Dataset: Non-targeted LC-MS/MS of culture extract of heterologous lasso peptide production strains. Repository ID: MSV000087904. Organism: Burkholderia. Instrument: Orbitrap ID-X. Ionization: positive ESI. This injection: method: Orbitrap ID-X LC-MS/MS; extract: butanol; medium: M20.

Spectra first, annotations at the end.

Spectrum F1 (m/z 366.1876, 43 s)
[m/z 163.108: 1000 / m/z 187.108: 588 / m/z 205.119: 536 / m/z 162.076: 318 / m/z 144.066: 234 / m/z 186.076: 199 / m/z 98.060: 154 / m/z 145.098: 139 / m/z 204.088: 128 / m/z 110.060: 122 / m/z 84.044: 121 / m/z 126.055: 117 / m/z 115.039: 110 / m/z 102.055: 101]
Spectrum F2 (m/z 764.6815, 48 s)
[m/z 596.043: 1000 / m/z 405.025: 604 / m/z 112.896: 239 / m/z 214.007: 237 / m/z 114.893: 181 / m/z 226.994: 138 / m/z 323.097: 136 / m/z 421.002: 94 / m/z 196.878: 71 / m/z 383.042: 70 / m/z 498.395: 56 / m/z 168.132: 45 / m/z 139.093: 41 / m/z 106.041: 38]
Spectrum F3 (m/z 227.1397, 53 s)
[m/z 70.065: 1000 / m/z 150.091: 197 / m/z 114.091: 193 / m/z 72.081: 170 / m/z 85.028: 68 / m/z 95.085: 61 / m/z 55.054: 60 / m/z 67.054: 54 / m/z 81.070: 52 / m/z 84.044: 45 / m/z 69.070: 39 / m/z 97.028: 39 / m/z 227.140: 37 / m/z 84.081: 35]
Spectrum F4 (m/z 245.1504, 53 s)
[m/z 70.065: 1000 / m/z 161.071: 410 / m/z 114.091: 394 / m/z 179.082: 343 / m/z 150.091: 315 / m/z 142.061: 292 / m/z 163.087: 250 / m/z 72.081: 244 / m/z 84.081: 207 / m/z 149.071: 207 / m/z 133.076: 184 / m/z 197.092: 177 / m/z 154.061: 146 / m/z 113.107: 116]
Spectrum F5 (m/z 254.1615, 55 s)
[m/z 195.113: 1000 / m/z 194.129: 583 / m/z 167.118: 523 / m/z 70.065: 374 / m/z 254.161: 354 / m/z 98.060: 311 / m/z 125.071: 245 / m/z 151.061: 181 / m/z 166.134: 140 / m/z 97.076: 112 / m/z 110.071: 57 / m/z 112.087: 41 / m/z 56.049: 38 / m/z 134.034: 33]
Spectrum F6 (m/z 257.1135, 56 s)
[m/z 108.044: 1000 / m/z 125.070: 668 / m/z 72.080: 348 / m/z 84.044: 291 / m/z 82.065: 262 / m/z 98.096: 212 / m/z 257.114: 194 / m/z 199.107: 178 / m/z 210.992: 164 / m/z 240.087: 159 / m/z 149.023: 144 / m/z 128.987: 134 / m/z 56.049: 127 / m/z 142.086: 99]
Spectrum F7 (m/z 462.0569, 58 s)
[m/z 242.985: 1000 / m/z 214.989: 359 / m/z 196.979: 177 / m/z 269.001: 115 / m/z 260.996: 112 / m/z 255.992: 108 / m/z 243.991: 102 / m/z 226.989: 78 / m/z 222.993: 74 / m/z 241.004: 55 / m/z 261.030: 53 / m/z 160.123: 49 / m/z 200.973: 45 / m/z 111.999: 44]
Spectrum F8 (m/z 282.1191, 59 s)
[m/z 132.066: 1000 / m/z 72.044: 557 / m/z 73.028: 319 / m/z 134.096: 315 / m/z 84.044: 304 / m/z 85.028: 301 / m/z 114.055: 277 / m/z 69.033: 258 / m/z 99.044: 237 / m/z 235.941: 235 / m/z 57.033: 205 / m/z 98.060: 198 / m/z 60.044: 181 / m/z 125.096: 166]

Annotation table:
F1 (366.1876): C14H28N3O8+; most likely C14H27N3O8 as [M+H]+. No structure assigned.
Fragment ions: m/z 84.044 C4H6NO+; m/z 98.060 C5H8NO+; m/z 102.055 C4H8NO2+; m/z 110.060 C6H8NO+; m/z 115.039 C5H7O3+; m/z 126.055 C6H8NO2+; m/z 144.066 C6H10NO3+; m/z 145.098 C6H13N2O2+; m/z 162.076 C6H12NO4+; m/z 163.108 C6H15N2O3+; m/z 186.076 C8H12NO4+; m/z 187.108 C8H15N2O3+; m/z 205.119 C8H17N2O4+
F2 (764.6815): Unassigned.
F3 (227.1397): C11H19N2O3+; most likely C11H18N2O3 as [M+H]+. No structure assigned.
Fragment ions: m/z 55.054 C4H7+; m/z 67.054 C5H7+; m/z 70.065 C4H8N+; m/z 72.081 C4H10N+; m/z 81.070 C6H9+; m/z 84.044 C4H6NO+; m/z 85.028 C4H5O2+; m/z 95.085 C7H11+; m/z 114.091 C6H12NO+; m/z 150.091 C9H12NO+; m/z 227.140 C11H19N2O3+ (precursor)
F4 (245.1504): The ion is C11H21N2O4+.
Fragment ions: m/z 70.065 C4H8N+; m/z 72.081 C4H10N+; m/z 84.081 C5H10N+; m/z 113.107 C6H13N2+; m/z 114.091 C6H12NO+; m/z 133.076 C8H9N2+; m/z 149.071 C8H9N2O+; m/z 150.091 C9H12NO+; m/z 161.071 C9H9N2O+; m/z 163.087 C9H11N2O+; m/z 179.082 C9H11N2O2+; m/z 197.092 C9H13N2O3+
F5 (254.1615): The ion is C11H20N5O2+. Class: Carboxylic acids and derivatives.
Fragment ions: m/z 70.065 C4H8N+; m/z 97.076 C5H9N2+; m/z 98.060 C5H8NO+; m/z 110.071 C5H8N3+; m/z 112.087 C5H10N3+; m/z 125.071 C6H9N2O+; m/z 151.061 C6H7N4O+; m/z 166.134 C9H16N3+; m/z 167.118 C9H15N2O+; m/z 194.129 C10H16N3O+; m/z 195.113 C10H15N2O2+; m/z 254.161 C11H20N5O2+ (precursor)
F6 (257.1135): The ion is C11H17N2O5+.
Fragment ions: m/z 56.049 C3H6N+; m/z 72.080 C4H10N+; m/z 82.065 C5H8N+; m/z 84.044 C4H6NO+; m/z 98.096 C6H12N+; m/z 108.044 C6H6NO+; m/z 125.070 C6H9N2O+; m/z 142.086 C7H12NO2+; m/z 149.023 C8H5O3+; m/z 199.107 C9H15N2O3+; m/z 240.087 C11H14NO5+; m/z 257.114 C11H17N2O5+ (precursor)
Possible structures for C11H16N2O5 [M+H]+ (probability): 1-(beta-Ribofuranosyl)-1,4-dihydronicotinamide, NC(=O)C1=CN(C2OC(CO)C(O)C2O)C=CC1 (52%); other (48%)
F7 (462.0569): No confident match or formula.
F8 (282.1191): The ion is C10H20NO8+.
Fragment ions: m/z 57.033 C3H5O+; m/z 60.044 C2H6NO+; m/z 69.033 C4H5O+; m/z 72.044 C3H6NO+; m/z 73.028 C3H5O2+; m/z 84.044 C4H6NO+; m/z 85.028 C4H5O2+; m/z 98.060 C5H8NO+; m/z 99.044 C5H7O2+; m/z 114.055 C5H8NO2+; m/z 125.096 C8H13O+; m/z 132.066 C5H10NO3+; m/z 134.096 C9H12N+
